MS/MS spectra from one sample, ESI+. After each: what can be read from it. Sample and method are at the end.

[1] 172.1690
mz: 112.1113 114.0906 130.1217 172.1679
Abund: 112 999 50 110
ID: Ion C10H22NO+, likely [M+H]+ of C10H21NO; structure open. Retention time: 424 s.
Peak assignments: 112.1113 C7H14N+; 114.0906 C6H12NO+; 130.1217 C7H16NO+
Structure candidates for C10H21NO [M+H]+, most likely first: 0.26 WS-23, CNC(=O)C(C)(C(C)C)C(C)C; 0.74 other

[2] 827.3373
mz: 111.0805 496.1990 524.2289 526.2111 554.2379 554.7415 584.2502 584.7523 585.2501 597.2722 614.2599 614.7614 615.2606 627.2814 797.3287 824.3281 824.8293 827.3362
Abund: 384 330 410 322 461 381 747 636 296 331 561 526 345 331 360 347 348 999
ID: Unassigned. Retention time: 437 s.

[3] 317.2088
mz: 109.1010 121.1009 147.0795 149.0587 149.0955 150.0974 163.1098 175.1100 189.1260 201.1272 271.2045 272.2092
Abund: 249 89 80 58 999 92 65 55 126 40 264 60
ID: Ion C20H29O3+, likely [M+H]+ of C20H28O3; structure open. Retention time: 414 s.
Peak assignments: 109.1010 C8H13+; 121.1009 C9H13+; 147.0795 C10H11O+; 149.0587 C9H9O2+; 149.0955 C10H13O+; 201.1272 C14H17O+; 271.2045 C19H27O+
Structure candidates for C20H28O3 [M+H]+, most likely first: 0.44 CC(C)C1C=CC2=C(CCC3C(C)(C(=O)O)CCCC23C)C1=O; 0.13 C=CC1(C)CC2CCC3C(C)(C(=O)O)CCCC3(C)C2=CC1=O; 0.11 CC(C)C1=CC2=CCC3C(C)(C(=O)O)CCCC3(C)C2CC1=O; 0.07 C=C1C(=O)C23CCC1CC2C1(C)CCCC(C)(C(=O)O)C1CC3; 0.04 CC1=CC23CCC4C(C)(C(=O)O)CCCC4(C)C2CC1C(=O)C3; 0.21 other

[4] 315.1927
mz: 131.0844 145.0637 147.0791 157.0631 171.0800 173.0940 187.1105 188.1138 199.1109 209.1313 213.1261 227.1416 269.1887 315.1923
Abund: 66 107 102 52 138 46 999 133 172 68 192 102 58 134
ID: C20H26O3, seen as [M+H]+. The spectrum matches 1,4a-dimethyl-9-oxo-7-propan-2-yl-3,4,10,10a-tetrahydro-2H-phenanthrene-1-carboxylic acid, CC(C)c1ccc2c(c1)C(=O)CC1C(C)(C(=O)O)CCCC21C (MSI level 2). Retention time: 409 s.
Peak assignments: 131.0844 C10H11+; 145.0637 C10H9O+; 171.0800 C12H11O+; 187.1105 C13H15O+; 199.1109 C14H15O+; 209.1313 C16H17+; 213.1261 C15H17O+; 227.1416 C16H19O+; 269.1887 C19H25O+

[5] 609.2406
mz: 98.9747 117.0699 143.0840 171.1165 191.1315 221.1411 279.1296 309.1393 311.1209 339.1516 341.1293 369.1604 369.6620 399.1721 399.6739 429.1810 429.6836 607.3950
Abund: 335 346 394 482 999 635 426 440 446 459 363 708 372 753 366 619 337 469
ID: Unassigned. Retention time: 404 s.

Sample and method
Source given for the study: food metagenome
Acquired on: maXis
Preparation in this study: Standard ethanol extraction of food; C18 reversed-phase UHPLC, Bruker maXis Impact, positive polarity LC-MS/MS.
Run details: method: C18 RP-UHPLC, positive polarity, maXis Impact; material: food; extract: ethanol
Project: GFOP - Food - Plate9 complex
